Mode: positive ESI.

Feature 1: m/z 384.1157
- Large [above 40% of base peak]: 252.0727 [C9H10N5O4+ (piece *n1cnc2c(NC(CC(=O)O)C(=O)O)ncnc21)]
- Medium [10-40%]: 162.0774 [C7H8N5+] / 384.1160 [precursor]
- Small [below 10%]: 136.0620 [C5H6N5+ protonated adenine] / 206.0677 [C8H8N5O2+] / 234.0624 [C9H8N5O3+] / 253.0756
Assignment: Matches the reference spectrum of S-N6-succinyladenosine. Formula C14H17N5O8, ion [M+H]+, structure C1(O)C(CO)OC(n2cnc3c(NC(CC(=O)O)C(=O)O)ncnc32)C1O. RT 1.0 min.

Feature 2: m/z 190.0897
- Large [above 40% of base peak]: 101.0420 [C5H9S+ (loss of C3H7NO2)] / 173.0632 [C8H13O2S+ (loss of NH3)]
- Medium [10-40%]: 58.9955 [C2H3S+] / 69.0702 [C5H9+] / 86.0965 [C5H12N+] / 105.9631 / 139.9820 / 162.0551 / 167.9768 / 190.0891 [precursor]
- Small [below 10%]: 84.9600 / 86.9900 [C3H3OS+] / 121.9663 / 144.0846 [C7H14NS+ (loss of CH2O2)]
Assignment: Likely formula C8H15NO2S ([M+H]+, ion C8H16NO2S+). Likely class: Carboxylic acids and derivatives. RT 1.4 min.
Possible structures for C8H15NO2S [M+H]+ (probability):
- 2-(2-methylpropyl)-1,3-thiazolidine-4-carboxylic acid, CC(C)CC1NC(C(=O)O)CS1 0.10
- 2-butan-2-yl-1,3-thiazolidine-4-carboxylic acid, CCC(C)C1NC(C(=O)O)CS1 0.10
- 2-butyl-1,3-thiazolidine-4-carboxylic acid, CCCCC1NC(C(=O)O)CS1 0.07
- 2-(tert-butyl)-1,3-thiazolane-4-carboxylic acid, CC(C)(C)C1NC(C(=O)O)CS1 0.04
- 2,2-diethyl-1,3-thiazolidine-4-carboxylic acid, CCC1(CC)NC(C(=O)O)CS1 0.03
- other 0.66

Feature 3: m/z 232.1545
- Large [above 40% of base peak]: 85.0285 [C4H5O2+]
- Medium [10-40%]: 173.0810 [C8H13O4+ (loss of C3H9N)] / 232.1545 [precursor]
- Small [below 10%]: 60.0813 [C3H10N+]
Assignment: [M]+ of CAR 4:0, C11H22NO4; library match, given at the level the spectrum supports. Belongs to acylcarnitine. RT 0.6 min.

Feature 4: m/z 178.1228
- Large [above 40% of base peak]: 119.0492 [C8H7O+ (loss of C3H9N)] / 178.1228 [precursor]
- Medium [10-40%]: 58.0657 [C3H8N+] / 91.0544 [C7H7+ (loss of C4H9NO)] / 172.9521
- Small [below 10%]: 76.0334 / 88.0217 / 131.9741 / 132.9698 / 154.9422 / 155.9747 / 160.0760
Assignment: The ion is C11H16NO+. RT 2.3 min.
Possible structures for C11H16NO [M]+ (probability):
- (2-formylphenyl)methyl-trimethylazanium, C[N+](C)(C)Cc1ccccc1C=O 0.30
- (3-formylphenyl)methyl-trimethylazanium, C[N+](C)(C)Cc1cccc(C=O)c1 0.27
- trimethyl(phenacyl)azanium, C[N+](C)(C)CC(=O)c1ccccc1 0.10
- (4-formylphenyl)methyl-trimethylazanium, C[N+](C)(C)Cc1ccc(C=O)cc1 0.08
- other 0.25

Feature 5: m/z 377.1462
- Large [above 40% of base peak]: 243.0878 [C12H11N4O2+ (piece *n1c2nc(=O)[nH]c(=O)c-2nc2cc(C)c(C)cc21)] / 377.1462 [precursor]
- Medium [10-40%]: 69.0339 [C4H5O+] / 99.0441 [C5H7O2+]
- Small [below 10%]: 57.0342 [C3H5O+] / 172.0874 [C10H10N3+] / 216.0769 [C11H10N3O2+] / 244.0911
Assignment: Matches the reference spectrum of Riboflavin. Formula C17H20N4O6, ion [M+H]+, structure Cc1cc2nc3c(=O)[nH]c(=O)nc-3n(CC(O)C(O)C(O)CO)c2cc1C. No standard was run, so an isomer is possible. RT 2.5 min.

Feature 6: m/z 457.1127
- Large [above 40% of base peak]: 243.0877 [C12H11N4O2+ (piece *n1c2nc(=O)[nH]c(=O)c-2nc2cc(C)c(C)cc21)] / 359.1368 [C17H19N4O5+ (loss of H3PO4)] / 439.1010 [C17H20N4O8P+ (loss of H2O)]
- Medium [10-40%]: 70.0655 [C4H8N+] / 81.0337 [C5H5O+] / 98.9844 [H4O4P+] / 99.0442 [C5H7O2+] / 117.0549 [C5H9O3+] / 457.1103 [precursor]
- Small [below 10%]: 69.0340 [C4H5O+] / 71.0495 [C4H7O+] / 86.0965 / 341.1252 [C15H22N2O5P+] / 396.1008
Assignment: flavin mononucleotide, C17H21N4O9P, [M+H]+, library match (level 2). SMILES Cc1cc2nc3c(=O)[nH]c(=O)nc-3n(CC(O)C(O)C(O)COP(=O)(O)O)c2cc1C. (Flavin nucleotides). RT 2.1 min.

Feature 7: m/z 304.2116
- Large [above 40% of base peak]: 85.0286 [C4H5O2+] / 304.2115 [precursor]
- Medium [10-40%]: 60.0813 [C3H10N+] / 145.0496 [C6H9O4+]
- Small [below 10%]: 90.9768 / 97.1014 [C7H13+] / 103.0392 [C4H7O3+] / 125.0963 [C8H13O+] / 227.1284 [C12H19O4+ (loss of C3H11NO)] / 245.1393 [C12H21O5+ (loss of C3H9N)]
Assignment: acylcarnitine; CAR 8:0;O; C15H29NO5; [M+H]+. RT 2.9 min.

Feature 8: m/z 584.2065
- Large [above 40% of base peak]: 147.0588 [C5H11N2OS+] / 325.1002
- Medium [10-40%]: 118.0322 [C4H8NOS+] / 149.0747 [C5H13N2OS+] / 177.0333 / 181.0463 / 231.0437 / 454.1418 [C15H28N5O7S2+]
- Small [below 10%]: 181.0610 [C8H9N2O3+] / 199.0711 [C8H11N2O4+] / 326.1018 / 437.1521
Assignment: Likely formula C21H37N5O10S2 ([M+H]+, ion C21H38N5O10S2+). RT 1.2 min.
Possible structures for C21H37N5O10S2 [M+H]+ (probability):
- CC(C)(CO)C(O)C(=O)NCCC(=O)NCCSSCC(NC(=O)CCC(N)C(=O)O)C(=O)NCC(=O)O (in silico) 0.23
- other 0.77

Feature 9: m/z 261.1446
- Large [above 40% of base peak]: 86.0966 [C5H12N+] / 132.1021 [C6H14NO2+]
- Medium [10-40%]: 84.0446 [C4H6NO+] / 130.0500 [C5H8NO3+] / 198.1126 [C10H16NO3+ (loss of CH5NO2)] / 244.1178 [C11H18NO5+ (loss of NH3)] / 261.1474 [precursor]
- Small [below 10%]: 237.9092
Assignment: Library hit: gamma-Glutamylleucine; C11H20N2O5; [M+H]+; CC(C)CC(NC(=O)CCC(N)C(=O)O)C(=O)O. A positional isomer or stereoisomer could give the same spectrum. (Organic acids and derivatives / Carboxylic acids and derivatives). RT 1.0 min.

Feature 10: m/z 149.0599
- Large [above 40% of base peak]: 79.0545 [C6H7+ (loss of C3H2O2)] / 103.0543 [C8H7+ (loss of CH2O2)] / 107.0493 [C7H7O+ (loss of C2H2O)]
- Medium [10-40%]: 84.0446 / 93.0700 [C7H9+ (loss of C2O2)]
- Small [below 10%]: 102.0551 / 121.0650 [C8H9O+ (loss of CO)] / 122.0193 / 130.0499 / 131.0492 [C9H7O+ (loss of H2O)] / 149.0600 [precursor]
Assignment: Likely formula C9H8O2 ([M+H]+, ion C9H9O2+). RT 0.5 min.

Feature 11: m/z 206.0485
- Large [above 40% of base peak]: 102.0549 [C4H8NO2+] / 146.0271 [C5H8NO2S+ (loss of C2H4O2)] / 160.0409
- Medium [10-40%]: 100.0216 [C4H6NS+] / 105.0006 [C3H5O2S+] / 116.0529 [C5H10NS+ (loss of C2H2O4)] / 132.0453 / 146.0602 / 178.0500 / 188.0700
- Small [below 10%]: 58.9956 [C2H3S+] / 188.0350 / 189.0741 / 206.0492 [precursor]
Assignment: Likely formula C7H11NO4S ([M+H]+, ion C7H12NO4S+). Likely class: Carboxylic acids and derivatives. RT 1.3 min.
Possible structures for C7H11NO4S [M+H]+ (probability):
- CC1(CC(=O)O)NC(C(=O)O)CS1 (in silico) 0.08
- COC(=O)C1(C)NC(C(=O)O)CS1 (in silico) 0.04
- other 0.88

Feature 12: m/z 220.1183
- Large [above 40% of base peak]: 90.0551 [C3H8NO2+]
- Medium [10-40%]: 116.0343 [C4H6NO3+ (piece *C(=O)NCCC(=O)O)] / 124.0758 [C7H10NO+ (loss of C2H8O4)] / 184.0970 [C9H14NO3+ (loss of 2 H2O)] / 202.1075 [C9H16NO4+ (loss of H2O)] / 220.1182 [precursor]
- Small [below 10%]: 72.0447 [C3H6NO+] / 85.0649 [C5H9O+] / 95.0492 [C6H7O+] / 98.0237 [C4H4NO2+] / 103.0754 [C5H11O2+ (piece *C(O)C(C)(C)CO)] / 142.0864 [C7H12NO2+ (loss of C2H6O3)]
Assignment: [M+H]+ of pantothenic acid (C9H17NO5); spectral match. C(=O)(NCCC(=O)O)C(O)C(C)(C)CO. RT 0.5 min.

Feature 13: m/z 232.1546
- Large [above 40% of base peak]: 85.0286 [C4H5O2+]
- Medium [10-40%]: 173.0811 [C8H13O4+ (loss of C3H9N)] / 232.1546 [precursor]
- Small [below 10%]: 60.0813 [C3H10N+]
Assignment: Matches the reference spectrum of CAR 4:0: C11H22NO4, ion [M]+. RT 1.1 min.

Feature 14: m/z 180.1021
- Large [above 40% of base peak]: 120.0809 [C8H10N+ phenylalanine immonium]
- Medium [10-40%]: 111.9685 / 129.9790
- Small [below 10%]: 70.9423 / 84.9599 / 121.0652 [C8H9O+ (loss of C2H5NO)] / 121.0844 / 139.9634 / 139.9827 / 157.9739 / 180.1019 [precursor]
Assignment: Best structure, with high confidence: Methyl l-phenylalaninate, COC(=O)C(N)Cc1ccccc1 (C10H13NO2, [M+H]+). Likely class: Carboxylic acids and derivatives. RT 1.2 min.
Possible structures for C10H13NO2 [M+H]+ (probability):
- Methyl l-phenylalaninate, COC(=O)C(N)Cc1ccccc1 0.99
- other 0.01

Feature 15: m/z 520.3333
- Large [above 40% of base peak]: 89.0598 [C4H9O2+] / 133.0860 [C6H13O3+]
- Medium [10-40%]: 177.1129 [C8H17O4+]
- Small [below 10%]: 70.0655 / 87.0442 [C4H7O2+] / 503.3059 [C22H47O12+ (loss of NH3)]
Assignment: The ion is C22H50NO12+. RT 2.9 min.

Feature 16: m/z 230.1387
- Large [above 40% of base peak]: 85.0286 [C4H5O2+]
- Medium [10-40%]: 114.0663 / 171.0653 [C8H11O4+ (loss of C3H9N)] / 230.1387 [precursor]
- Small [below 10%]: 60.0812 [C3H10N+] / 69.0338 [C4H5O+]
Assignment: Lipid: CAR 4:1 (C11H19NO4, [M+H]+). RT 0.5 min.

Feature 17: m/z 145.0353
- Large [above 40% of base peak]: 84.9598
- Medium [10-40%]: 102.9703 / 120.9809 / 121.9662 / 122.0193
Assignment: Not annotated. RT 1.5 min.

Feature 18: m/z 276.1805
- Large [above 40% of base peak]: 85.0286 [C4H5O2+] / 276.1806 [precursor]
- Medium [10-40%]: 60.0814 [C3H10N+]
- Small [below 10%]: 69.0703 [C5H9+] / 103.0390 [C4H7O3+] / 115.0757 [C6H11O2+] / 145.0499 [C6H9O4+] / 217.1070 [C10H17O5+ (loss of C3H9N)]
Assignment: CAR 6:0;O, C13H25NO5, [M+H]+; acylcarnitine by its class-specific fragments. The places of the oxygens and of any double bond are not determined. RT 1.0 min.

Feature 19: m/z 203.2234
- Large [above 40% of base peak]: 112.1122 / 129.1387 [C7H17N2+ (piece *CCCCNCCCN)]
- Medium [10-40%]: 203.2236 [precursor]
- Small [below 10%]: 72.0812 [C4H10N+] / 84.0809 [C5H10N+] / 85.0286
Assignment: [M+H]+, C10H26N4, NCCCNCCCCNCCCN, Spermine [level 2]. Compound class: Organonitrogen compounds. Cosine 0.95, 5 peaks. RT 1.2 min.

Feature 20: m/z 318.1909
- Large [above 40% of base peak]: 115.0754 [C6H11O2+] / 318.1916 [precursor]
- Medium [10-40%]: 69.0702 [C5H9+] / 70.0655 [C4H8N+] / 71.0493 [C4H7O+] / 85.0285 [C4H5O2+] / 86.0964 [C5H12N+] / 97.0649 [C6H9O+] / 129.1022 / 157.0858 [C8H13O3+]
- Small [below 10%]: 56.0501 [C3H6N+] / 60.0812 [C3H10N+] / 104.0523 / 259.1176 [C12H19O6+ (loss of C3H9N)]
Assignment: acylcarnitine; CAR 8:1;O2; C15H27NO6; [M+H]+. Only the carbons, unsaturation and extra oxygens of the chain are known. RT 0.6 min.

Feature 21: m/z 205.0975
- Large [above 40% of base peak]: 146.0602 [C9H8NO+ (loss of C2H5NO)] / 188.0708 [C11H10NO2+ (loss of NH3)]
- Medium [10-40%]: 144.0809 [C10H10N+ (loss of CH3NO2)]
- Small [below 10%]: 118.0652 [C8H8N+ (loss of C3H5NO2)] / 132.0811 [C9H10N+ (loss of C2H3NO2)] / 159.0920 [C10H11N2+ (loss of CH2O2)] / 170.0600 [C11H8NO+ (loss of H2O + NH3)] / 189.0744
Assignment: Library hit: Tryptophan; C11H12N2O2; [M+H]+; NC(Cc1c[nH]c2ccccc12)C(=O)O. The isomer O=C(O)CNCc1c[nH]c2ccccc12 fits about as well. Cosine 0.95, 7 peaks. RT 0.8 min.

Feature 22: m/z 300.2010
- Large [above 40% of base peak]: 89.0598 [C4H9O2+ (piece *CCOCCO)] / 133.0859 [C6H13O3+ (piece *CCOCCOCCO)]
- Medium [10-40%]: 70.0656 / 177.1118 / 283.1759 [C12H27O7+ (loss of NH3)]
- Small [below 10%]: 204.9345
Assignment: Best structure, with high confidence: Hexaethylene glycol, OCCOCCOCCOCCOCCOCCO (C12H26O7, [M+NH4]+). Likely class: Organooxygen compounds. RT 1.6 min.
Possible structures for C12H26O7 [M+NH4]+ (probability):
- Hexaethylene glycol, OCCOCCOCCOCCOCCOCCO 0.94
- other 0.06

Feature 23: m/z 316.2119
- Large [above 40% of base peak]: 102.0914 [C5H12NO+] / 316.2121 [precursor]
- Medium [10-40%]: 123.1169 [C9H15+]
- Small [below 10%]: 62.0605 [C2H8NO+] / 81.0700 [C6H9+] / 128.1069 [C7H14NO+]
Assignment: Likely formula C16H29NO5 ([M+H]+, ion C16H30NO5+). Likely class: Fatty Acyls. RT 2.0 min.
Possible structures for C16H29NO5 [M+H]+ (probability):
- COC(=O)CCC(=O)OCCN1C(C)(C)CC(O)CC1(C)C 0.11
- CC1(C)CC(OC(=O)CCCC(=O)O)CC(C)(C)N1CCO (in silico) 0.03
- COC(=O)CCC(=O)OC1CC(C)(C)N(CCO)C(C)(C)C1 (in silico) 0.03
- other 0.83

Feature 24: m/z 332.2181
- Large [above 40% of base peak]: 86.0966 [C5H12N+] / 199.1805 [C11H23N2O+]
- Medium [10-40%]: 149.0598 [C9H9O2+] / 227.1758 [C12H23N2O2+]
Assignment: Likely formula C15H29N3O5 ([M+H]+, ion C15H30N3O5+). Likely class: Polypeptides. RT 0.7 min.

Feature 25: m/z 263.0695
- Large [above 40% of base peak]: 160.0432 [C6H10NO2S+] / 203.0488 [C7H11N2O3S+ (loss of C2H4O2)]
- Medium [10-40%]: 100.0217 [C4H6NS+] / 102.0553 [C4H8NO2+] / 116.0167 [C4H6NOS+] / 132.0479 [C5H10NOS+]
- Small [below 10%]: 65.0007 / 108.9151 / 144.0114 [C5H6NO2S+] / 160.0603 [C6H10NO4+]
Assignment: Likely formula C9H14N2O5S ([M+H]+, ion C9H15N2O5S+). RT 2.1 min.

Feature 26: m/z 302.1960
- Large [above 40% of base peak]: 81.0701 [C6H9+] / 99.0805 [C6H11O+] / 302.1958 [precursor]
- Medium [10-40%]: 60.0813 [C3H10N+] / 85.0286 [C4H5O2+] / 243.1226 [C12H19O5+ (loss of C3H9N)]
- Small [below 10%]: 141.0908 [C8H13O2+] / 145.0494 [C6H9O4+] / 159.1019 [C8H15O3+]
Assignment: Likely formula C15H27NO5 ([M+H]+, ion C15H28NO5+). RT 2.4 min.
Possible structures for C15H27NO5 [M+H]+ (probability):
- CC1CCCC(CC(=O)OC(CC(=O)[O-])C[N+](C)(C)C)O1 (in silico) 0.12
- CCC1CCC(CC(=O)OC(CC(=O)[O-])C[N+](C)(C)C)O1 (in silico) 0.03
- other 0.85

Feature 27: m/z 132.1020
- Large [above 40% of base peak]: 86.0966 [C5H12N+ (loss of CH2O2)]
- Medium [10-40%]: 72.9375 / 90.0551 [C3H8NO2+ (loss of C3H6)] / 90.9477 / 113.9638 / 122.0194
- Small [below 10%]: 69.0702 [C5H9+ (loss of CH5NO2)] / 88.0045 / 99.0034
Assignment: Likely formula C6H13NO2 ([M+H]+, ion C6H14NO2+). Likely class: Carboxylic acids and derivatives. RT 1.1 min.
Possible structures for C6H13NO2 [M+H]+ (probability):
- Leucine, CC(C)CC(N)C(=O)O 0.29
- Isoleucine, CCC(C)C(N)C(=O)O 0.12
- Norleucine, CCCCC(N)C(=O)O 0.05
- other 0.54

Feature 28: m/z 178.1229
- Large [above 40% of base peak]: 119.0493 [C8H7O+ (loss of C3H9N)] / 178.1227 [precursor]
- Medium [10-40%]: 58.0657 [C3H8N+] / 88.0217 / 91.0543 [C7H7+ (loss of C4H9NO)] / 172.9525
- Small [below 10%]: 155.9751 / 160.0759
Assignment: The ion is C11H16NO+. RT 2.9 min.
Possible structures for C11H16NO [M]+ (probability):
- (3-formylphenyl)methyl-trimethylazanium, C[N+](C)(C)Cc1cccc(C=O)c1 0.34
- (2-formylphenyl)methyl-trimethylazanium, C[N+](C)(C)Cc1ccccc1C=O 0.27
- trimethyl(phenacyl)azanium, C[N+](C)(C)CC(=O)c1ccccc1 0.16
- (4-formylphenyl)methyl-trimethylazanium, C[N+](C)(C)Cc1ccc(C=O)cc1 0.04
- other 0.19

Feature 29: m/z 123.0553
- Large [above 40% of base peak]: 123.0554 [precursor]
- Medium [10-40%]: 79.0181 [C5H3O+ (loss of CH4N2)] / 80.0497 [C5H6N+ (loss of HNCO)] / 88.0233
- Small [below 10%]: 56.9653 / 70.0129 / 96.0444 [C5H6NO+ (loss of HCN)]
Assignment: Likely formula C6H6N2O ([M+H]+, ion C6H7N2O+). Likely class: Pyridines and derivatives. RT 0.6 min.
Possible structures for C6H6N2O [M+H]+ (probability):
- Nicotinamide, NC(=O)c1cccnc1 0.42
- other 0.58

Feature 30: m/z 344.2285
- Large [above 40% of base peak]: 89.0598 [C4H9O2+ (piece *CCOCCO)] / 133.0861 [C6H13O3+ (piece *CCOCCOCCO)]
- Medium [10-40%]: 177.1124 [C8H17O4+ (piece *CCOCCOCCOCCO)] / 327.2016 [C14H31O8+ (loss of NH3)]
Assignment: Best structure, with high confidence: heptaethylene glycol, OCCOCCOCCOCCOCCOCCOCCO (C14H30O8, [M+NH4]+). RT 2.2 min.
Possible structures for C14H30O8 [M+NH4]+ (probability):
- heptaethylene glycol, OCCOCCOCCOCCOCCOCCOCCO 0.96
- other 0.04
